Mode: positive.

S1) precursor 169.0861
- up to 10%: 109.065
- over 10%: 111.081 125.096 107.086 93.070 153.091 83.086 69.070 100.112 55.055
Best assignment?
Composition C9H13O3+; not identified further. RT = 167 s.
Fragment ions: 125.096 = C8H13O+; 111.081 = C7H11O+; 109.065 = C7H9O+; 107.086 = C8H11+; 93.070 = C7H9+; 83.086 = C6H11+; 69.070 = C5H9+; 55.055 = C4H7+

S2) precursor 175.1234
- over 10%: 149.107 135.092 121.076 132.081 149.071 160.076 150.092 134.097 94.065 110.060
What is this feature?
Composition C11H15N2+; not identified further. RT = 156 s.
Fragment ions: 149.107 = C9H13N2+; 135.092 = C8H11N2+; 134.097 = C9H12N+; 132.081 = C9H10N+; 121.076 = C7H9N2+; 94.065 = C6H8N+

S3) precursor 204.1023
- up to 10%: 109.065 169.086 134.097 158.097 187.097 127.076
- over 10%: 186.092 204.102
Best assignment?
C12H14NO2+; most likely C12H13NO2 as [M+H]+. No structure assigned. RT = 177 s.
Fragment ions: 204.102 = C12H14NO2+ (precursor); 186.092 = C12H12NO+; 158.097 = C11H12N+; 134.097 = C9H12N+; 109.065 = C7H9O+
Possible structures for C12H13NO2 [M+H]+ (probability): 3-[(phenylamino)methylidene]pentane-2,4-dione, CC(=O)C(=CNc1ccccc1)C(C)=O, p=0.25; none of these, p=0.75

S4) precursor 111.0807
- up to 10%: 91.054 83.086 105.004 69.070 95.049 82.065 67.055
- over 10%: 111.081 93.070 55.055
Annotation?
Composition C7H11O+; not identified further. RT = 154 s.
Fragment ions: 111.081 = C7H11O+ (precursor); 95.049 = C6H7O+; 93.070 = C7H9+; 83.086 = C6H11+; 69.070 = C5H9+; 67.055 = C5H7+; 55.055 = C4H7+

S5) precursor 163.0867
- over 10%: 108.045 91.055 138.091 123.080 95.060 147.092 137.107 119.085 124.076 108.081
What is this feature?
Composition C9H11N2O+; not identified further. RT = 167 s.
Fragment ions: 124.076 = C7H10NO+; 123.080 = C8H11O+; 108.081 = C7H10N+; 108.045 = C6H6NO+; 95.060 = C5H7N2+; 91.055 = C7H7+

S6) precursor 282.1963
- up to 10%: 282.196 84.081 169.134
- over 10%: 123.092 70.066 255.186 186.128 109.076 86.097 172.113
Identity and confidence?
Composition C18H24N3+; not identified further. RT = 178 s.
Fragment ions: 282.196 = C18H24N3+ (precursor); 255.186 = C17H23N2+; 186.128 = C13H16N+; 172.113 = C12H14N+; 123.092 = C7H11N2+; 109.076 = C6H9N2+; 86.097 = C5H12N+; 84.081 = C5H10N+; 70.066 = C4H8N+

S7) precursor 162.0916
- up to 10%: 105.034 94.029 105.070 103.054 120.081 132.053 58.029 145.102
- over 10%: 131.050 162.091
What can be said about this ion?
Composition C10H12NO+; not identified further. RT = 159 s.
Fragment ions: 162.091 = C10H12NO+ (precursor); 131.050 = C9H7O+; 120.081 = C8H10N+; 105.070 = C8H9+; 105.034 = C7H5O+; 103.054 = C8H7+; 94.029 = C5H4NO+; 58.029 = C2H4NO+

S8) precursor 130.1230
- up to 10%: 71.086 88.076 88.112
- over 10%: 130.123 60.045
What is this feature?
C7H16NO+; most likely C7H15NO as [M+H]+. No structure assigned. RT = 161 s.
Fragment ions: 130.123 = C7H16NO+ (precursor); 88.112 = C5H14N+; 88.076 = C4H10NO+; 71.086 = C5H11+; 60.045 = C2H6NO+
Possible structures for C7H15NO [M+H]+ (probability): N-pentylacetamide, CCCCCNC(C)=O, p=0.07; N-(3-Methylbutyl)acetamide, CC(=O)NCCC(C)C, p=0.04; none of these, p=0.89

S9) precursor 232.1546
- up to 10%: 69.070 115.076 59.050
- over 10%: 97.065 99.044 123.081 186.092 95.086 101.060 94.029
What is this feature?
C11H22NO4+; most likely C11H18O4 as [M+NH4]+. No structure assigned. RT = 184 s.
Fragment ions: 123.081 = C8H11O+; 115.076 = C6H11O2+; 101.060 = C5H9O2+; 99.044 = C5H7O2+; 97.065 = C6H9O+; 95.086 = C7H11+; 69.070 = C5H9+; 59.050 = C3H7O+

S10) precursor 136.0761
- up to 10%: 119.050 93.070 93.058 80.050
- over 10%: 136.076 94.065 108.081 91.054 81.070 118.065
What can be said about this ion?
Composition C8H10NO+; not identified further. RT = 175 s.
Fragment ions: 136.076 = C8H10NO+ (precursor); 119.050 = C8H7O+; 118.065 = C8H8N+; 108.081 = C7H10N+; 94.065 = C6H8N+; 93.070 = C7H9+; 91.054 = C7H7+; 81.070 = C6H9+; 80.050 = C5H6N+

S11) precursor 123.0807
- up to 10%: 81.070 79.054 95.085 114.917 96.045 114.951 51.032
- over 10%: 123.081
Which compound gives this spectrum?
Composition C8H11O+; not identified further. RT = 152 s.
Fragment ions: 123.081 = C8H11O+ (precursor); 95.085 = C7H11+; 81.070 = C6H9+; 79.054 = C6H7+

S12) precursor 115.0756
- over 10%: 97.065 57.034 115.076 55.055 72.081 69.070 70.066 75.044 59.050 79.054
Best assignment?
Precursor ion composition C6H11O2+; no structure assigned. RT = 181 s.
Fragment ions: 115.076 = C6H11O2+ (precursor); 97.065 = C6H9O+; 79.054 = C6H7+; 75.044 = C3H7O2+; 69.070 = C5H9+; 59.050 = C3H7O+; 57.034 = C3H5O+; 55.055 = C4H7+

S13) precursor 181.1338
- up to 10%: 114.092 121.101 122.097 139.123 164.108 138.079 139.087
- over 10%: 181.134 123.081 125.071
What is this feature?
Composition C10H17N2O+; not identified further. RT = 170 s.
Fragment ions: 181.134 = C10H17N2O+ (precursor); 164.108 = C10H14NO+; 139.123 = C8H15N2+; 139.087 = C7H11N2O+; 138.079 = C7H10N2O+•; 125.071 = C6H9N2O+; 123.081 = C8H11O+; 122.097 = C8H12N+; 121.101 = C9H13+; 114.092 = C6H12NO+

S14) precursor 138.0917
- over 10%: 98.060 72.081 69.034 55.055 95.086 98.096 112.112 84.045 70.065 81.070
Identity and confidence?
Composition C8H12NO+; not identified further. RT = 156 s.
Fragment ions: 98.060 = C5H8NO+; 95.086 = C7H11+; 84.045 = C4H6NO+; 81.070 = C6H9+; 72.081 = C4H10N+; 70.065 = C4H8N+; 69.034 = C4H5O+; 55.055 = C4H7+

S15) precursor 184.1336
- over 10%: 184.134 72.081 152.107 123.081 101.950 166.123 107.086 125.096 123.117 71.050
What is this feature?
Composition C10H18NO2+; not identified further. RT = 172 s.
Fragment ions: 184.134 = C10H18NO2+ (precursor); 166.123 = C10H16NO+; 152.107 = C9H14NO+; 125.096 = C8H13O+; 123.117 = C9H15+; 123.081 = C8H11O+; 107.086 = C8H11+; 72.081 = C4H10N+; 71.050 = C4H7O+

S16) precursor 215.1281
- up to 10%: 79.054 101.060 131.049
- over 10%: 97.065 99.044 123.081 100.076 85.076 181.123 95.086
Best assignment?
C11H19O4+; most likely C11H18O4 as [M+H]+. No structure assigned. RT = 186 s.
Fragment ions: 131.049 = C9H7O+; 123.081 = C8H11O+; 101.060 = C5H9O2+; 99.044 = C5H7O2+; 97.065 = C6H9O+; 95.086 = C7H11+; 79.054 = C6H7+

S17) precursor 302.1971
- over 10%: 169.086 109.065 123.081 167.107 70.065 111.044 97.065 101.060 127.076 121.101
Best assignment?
Composition C15H28NO5+; not identified further. RT = 176 s.
Fragment ions: 169.086 = C9H13O3+; 167.107 = C10H15O2+; 127.076 = C7H11O2+; 123.081 = C8H11O+; 121.101 = C9H13+; 111.044 = C6H7O2+; 109.065 = C7H9O+; 101.060 = C5H9O2+; 97.065 = C6H9O+

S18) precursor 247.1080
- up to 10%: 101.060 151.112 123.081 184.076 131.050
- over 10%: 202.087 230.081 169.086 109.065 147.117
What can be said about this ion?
Composition C13H15N2O3+; not identified further. RT = 169 s.
Fragment ions: 230.081 = C13H12NO3+; 202.087 = C12H12NO2+; 184.076 = C12H10NO+; 169.086 = C9H13O3+; 151.112 = C10H15O+; 147.117 = C11H15+; 131.050 = C9H7O+; 123.081 = C8H11O+; 109.065 = C7H9O+; 101.060 = C5H9O2+

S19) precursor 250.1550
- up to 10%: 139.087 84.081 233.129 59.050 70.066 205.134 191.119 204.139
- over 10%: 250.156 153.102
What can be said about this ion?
C13H20N3O2+; most likely C13H19N3O2 as [M+H]+. No structure assigned. RT = 165 s.
Fragment ions: 250.156 = C13H20N3O2+ (precursor); 233.129 = C13H17N2O2+; 205.134 = C12H17N2O+; 153.102 = C8H13N2O+; 139.087 = C7H11N2O+; 84.081 = C5H10N+; 70.066 = C4H8N+; 59.050 = C3H7O+

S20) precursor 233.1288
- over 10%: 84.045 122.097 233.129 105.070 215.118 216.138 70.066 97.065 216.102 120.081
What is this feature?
Composition C13H17N2O2+; not identified further. Likely class: Carboxylic acids and derivatives. RT = 163 s.
Fragment ions: 233.129 = C13H17N2O2+ (precursor); 216.102 = C13H14NO2+; 215.118 = C13H15N2O+; 122.097 = C8H12N+; 120.081 = C8H10N+; 105.070 = C8H9+; 97.065 = C6H9O+; 84.045 = C4H6NO+; 70.066 = C4H8N+

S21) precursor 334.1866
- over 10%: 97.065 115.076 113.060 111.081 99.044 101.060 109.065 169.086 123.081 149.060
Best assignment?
Composition C15H28NO7+; not identified further. RT = 186 s.
Fragment ions: 169.086 = C9H13O3+; 149.060 = C9H9O2+; 123.081 = C8H11O+; 115.076 = C6H11O2+; 113.060 = C6H9O2+; 111.081 = C7H11O+; 109.065 = C7H9O+; 101.060 = C5H9O2+; 99.044 = C5H7O2+; 97.065 = C6H9O+

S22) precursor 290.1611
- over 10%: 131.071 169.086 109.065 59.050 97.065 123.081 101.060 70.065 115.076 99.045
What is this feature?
Composition C13H24NO6+; not identified further. RT = 159 s.
Fragment ions: 169.086 = C9H13O3+; 131.071 = C6H11O3+; 123.081 = C8H11O+; 115.076 = C6H11O2+; 109.065 = C7H9O+; 101.060 = C5H9O2+; 99.045 = C5H7O2+; 97.065 = C6H9O+; 59.050 = C3H7O+

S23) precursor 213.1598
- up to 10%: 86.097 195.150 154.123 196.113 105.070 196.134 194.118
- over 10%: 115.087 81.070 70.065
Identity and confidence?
Composition C11H21N2O2+; not identified further. RT = 168 s.
Fragment ions: 196.134 = C11H18NO2+; 195.150 = C11H19N2O+; 154.123 = C9H16NO+; 115.087 = C5H11N2O+; 105.070 = C8H9+; 86.097 = C5H12N+; 81.070 = C6H9+; 70.065 = C4H8N+

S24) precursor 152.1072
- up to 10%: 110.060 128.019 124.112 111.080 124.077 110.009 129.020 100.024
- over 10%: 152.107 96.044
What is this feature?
Composition C9H14NO+; not identified further. RT = 171 s.
Fragment ions: 152.107 = C9H14NO+ (precursor); 124.112 = C8H14N+; 124.077 = C7H10NO+; 111.080 = C7H11O+; 110.060 = C6H8NO+; 96.044 = C5H6NO+

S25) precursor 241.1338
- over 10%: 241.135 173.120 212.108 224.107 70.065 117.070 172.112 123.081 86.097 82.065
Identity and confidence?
Composition C15H17N2O+; not identified further. RT = 163 s.
Fragment ions: 241.135 = C15H17N2O+ (precursor); 224.107 = C15H14NO+; 212.108 = C14H14NO+; 173.120 = C12H15N+•; 172.112 = C12H14N+; 123.081 = C8H11O+; 117.070 = C9H9+; 86.097 = C5H12N+; 82.065 = C5H8N+; 70.065 = C4H8N+

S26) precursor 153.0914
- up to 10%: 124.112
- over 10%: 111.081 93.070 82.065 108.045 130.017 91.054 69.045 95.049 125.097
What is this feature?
Composition C9H13O2+; not identified further. RT = 153 s.
Fragment ions: 125.097 = C8H13O+; 111.081 = C7H11O+; 95.049 = C6H7O+; 93.070 = C7H9+; 91.054 = C7H7+

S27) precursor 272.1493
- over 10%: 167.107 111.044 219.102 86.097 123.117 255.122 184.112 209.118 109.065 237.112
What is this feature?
Composition C13H22NO5+; not identified further. RT = 163 s.
Fragment ions: 255.122 = C13H19O5+; 237.112 = C13H17O4+; 219.102 = C13H15O3+; 209.118 = C12H17O3+; 167.107 = C10H15O2+; 123.117 = C9H15+; 111.044 = C6H7O2+; 109.065 = C7H9O+

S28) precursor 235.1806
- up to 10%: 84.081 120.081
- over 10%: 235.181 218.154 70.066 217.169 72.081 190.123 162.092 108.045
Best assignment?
Composition C14H23N2O+; not identified further. RT = 165 s.
Fragment ions: 235.181 = C14H23N2O+ (precursor); 218.154 = C14H20NO+; 190.123 = C12H16NO+; 162.092 = C10H12NO+; 120.081 = C8H10N+; 108.045 = C6H6NO+; 84.081 = C5H10N+; 72.081 = C4H10N+; 70.066 = C4H8N+

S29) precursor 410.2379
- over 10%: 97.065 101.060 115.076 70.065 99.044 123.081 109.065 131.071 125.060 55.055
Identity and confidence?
Composition C18H36NO9+; not identified further. RT = 183 s.
Fragment ions: 131.071 = C6H11O3+; 125.060 = C7H9O2+; 123.081 = C8H11O+; 115.076 = C6H11O2+; 109.065 = C7H9O+; 101.060 = C5H9O2+; 99.044 = C5H7O2+; 97.065 = C6H9O+; 55.055 = C4H7+

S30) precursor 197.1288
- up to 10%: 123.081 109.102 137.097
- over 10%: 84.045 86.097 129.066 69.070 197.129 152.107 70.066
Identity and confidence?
Composition C10H17N2O2+; not identified further. Likely class: Carboxylic acids and derivatives. RT = 161 s.
Fragment ions: 197.129 = C10H17N2O2+ (precursor); 152.107 = C9H14NO+; 137.097 = C9H13O+; 129.066 = C5H9N2O2+; 123.081 = C8H11O+; 109.102 = C8H13+; 86.097 = C5H12N+; 84.045 = C4H6NO+; 70.066 = C4H8N+; 69.070 = C5H9+

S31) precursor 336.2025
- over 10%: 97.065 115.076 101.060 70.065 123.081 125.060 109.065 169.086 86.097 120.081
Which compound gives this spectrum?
Composition C15H30NO7+; not identified further. RT = 153 s.
Fragment ions: 169.086 = C9H13O3+; 125.060 = C7H9O2+; 123.081 = C8H11O+; 115.076 = C6H11O2+; 109.065 = C7H9O+; 101.060 = C5H9O2+; 97.065 = C6H9O+

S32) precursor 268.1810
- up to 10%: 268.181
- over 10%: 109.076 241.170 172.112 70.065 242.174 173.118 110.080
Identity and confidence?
Composition C17H22N3+; not identified further. RT = 162 s.
Fragment ions: 268.181 = C17H22N3+ (precursor); 241.170 = C16H21N2+; 172.112 = C12H14N+; 109.076 = C6H9N2+; 70.065 = C4H8N+

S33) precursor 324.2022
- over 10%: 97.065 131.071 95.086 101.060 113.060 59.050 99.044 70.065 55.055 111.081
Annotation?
Composition C14H30NO7+; not identified further. RT = 172 s.
Fragment ions: 131.071 = C6H11O3+; 113.060 = C6H9O2+; 111.081 = C7H11O+; 101.060 = C5H9O2+; 99.044 = C5H7O2+; 97.065 = C6H9O+; 95.086 = C7H11+; 59.050 = C3H7O+; 55.055 = C4H7+

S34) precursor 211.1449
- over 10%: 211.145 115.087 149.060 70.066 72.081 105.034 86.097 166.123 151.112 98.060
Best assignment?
Tentative composition C11H19N2O2+. RT = 154 s.
Fragment ions: 211.145 = C11H19N2O2+ (precursor); 166.123 = C10H16NO+; 151.112 = C10H15O+; 115.087 = C5H11N2O+; 105.034 = C7H5O+; 98.060 = C5H8NO+; 86.097 = C5H12N+; 72.081 = C4H10N+; 70.066 = C4H8N+

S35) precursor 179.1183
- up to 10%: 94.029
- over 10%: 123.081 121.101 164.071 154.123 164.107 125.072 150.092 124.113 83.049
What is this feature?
Composition C10H15N2O+; not identified further. RT = 164 s.
Fragment ions: 150.092 = C9H12NO+; 125.072 = C6H9N2O+; 124.113 = C8H14N+; 123.081 = C8H11O+; 121.101 = C9H13+; 94.029 = C5H4NO+; 83.049 = C5H7O+

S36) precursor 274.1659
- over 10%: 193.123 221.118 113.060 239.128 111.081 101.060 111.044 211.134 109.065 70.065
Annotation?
Composition C13H24NO5+; not identified further. RT = 164 s.
Fragment ions: 239.128 = C13H19O4+; 221.118 = C13H17O3+; 211.134 = C12H19O3+; 193.123 = C12H17O2+; 113.060 = C6H9O2+; 111.081 = C7H11O+; 111.044 = C6H7O2+; 109.065 = C7H9O+; 101.060 = C5H9O2+

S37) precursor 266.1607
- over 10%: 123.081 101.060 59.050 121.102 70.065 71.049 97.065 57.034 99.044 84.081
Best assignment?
Composition C11H24NO6+; not identified further. RT = 153 s.
Fragment ions: 123.081 = C8H11O+; 121.102 = C9H13+; 101.060 = C5H9O2+; 99.044 = C5H7O2+; 97.065 = C6H9O+; 71.049 = C4H7O+; 59.050 = C3H7O+; 57.034 = C3H5O+

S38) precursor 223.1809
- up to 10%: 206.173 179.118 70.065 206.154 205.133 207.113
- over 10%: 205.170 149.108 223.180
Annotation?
C13H23N2O+; most likely C13H22N2O as [M+H]+. No structure assigned. RT = 153 s.
Fragment ions: 223.180 = C13H23N2O+ (precursor); 205.170 = C13H21N2+; 179.118 = C10H15N2O+; 149.108 = C9H13N2+; 70.065 = C4H8N+

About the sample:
Organism or sample type: Homo sapiens
MS platform: Q Exactive
Preparation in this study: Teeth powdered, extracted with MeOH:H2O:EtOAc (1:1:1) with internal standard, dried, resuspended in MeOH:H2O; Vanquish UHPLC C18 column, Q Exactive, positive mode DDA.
Material: tooth crown (enamel and dentin)
Treatment: hydrogen peroxide bleaching
Method: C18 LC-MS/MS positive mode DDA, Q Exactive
Project: phase 3 300 human teeth samples
